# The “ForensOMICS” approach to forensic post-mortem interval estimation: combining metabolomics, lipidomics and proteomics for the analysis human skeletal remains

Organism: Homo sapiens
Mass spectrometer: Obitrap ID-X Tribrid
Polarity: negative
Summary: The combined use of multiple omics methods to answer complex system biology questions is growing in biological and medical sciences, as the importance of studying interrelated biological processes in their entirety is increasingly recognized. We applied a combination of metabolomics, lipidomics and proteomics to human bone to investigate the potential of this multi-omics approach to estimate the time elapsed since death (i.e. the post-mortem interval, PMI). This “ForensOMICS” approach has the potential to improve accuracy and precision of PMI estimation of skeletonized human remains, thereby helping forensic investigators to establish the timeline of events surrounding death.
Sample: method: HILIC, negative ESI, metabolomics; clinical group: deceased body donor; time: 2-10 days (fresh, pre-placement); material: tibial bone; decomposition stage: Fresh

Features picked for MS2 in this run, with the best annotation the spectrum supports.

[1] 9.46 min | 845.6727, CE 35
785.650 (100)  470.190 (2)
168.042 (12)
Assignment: [M+HCOO]- of SM 41:1;O2, C46H93N2O6P (rule-based lipid annotation).
Fragment ions: m/z 168.042 C4H11NO4P-; m/z 785.650 C45H90N2O6P- loss of C2H4O2

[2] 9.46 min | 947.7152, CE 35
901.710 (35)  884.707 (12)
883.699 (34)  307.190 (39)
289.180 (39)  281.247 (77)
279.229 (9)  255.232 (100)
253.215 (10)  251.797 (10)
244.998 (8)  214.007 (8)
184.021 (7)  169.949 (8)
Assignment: Ion formula C56H99O11-; adduct and structure open.
Fragment ions: m/z 253.215 C16H29O2-; m/z 255.232 C16H31O2-; m/z 279.229 C18H31O2-; m/z 281.247 C18H33O2-; m/z 289.180 C18H25O3-; m/z 307.190 C18H27O4-; m/z 883.699 C55H95O8- loss of CH2O2 + H2O; m/z 901.710 C55H97O9- loss of CH2O2

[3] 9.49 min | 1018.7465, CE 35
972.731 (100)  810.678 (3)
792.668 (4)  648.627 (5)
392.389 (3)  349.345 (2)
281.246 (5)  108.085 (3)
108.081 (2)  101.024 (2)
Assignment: Likely formula C54H103NO13 ([M+HCOO]-, ion C55H104NO15-).
Fragment ions: m/z 281.246 C18H33O2-; m/z 648.627 C42H82NO3-; m/z 792.668 C48H90NO7-; m/z 972.731 C54H102NO13- loss of CH2O2
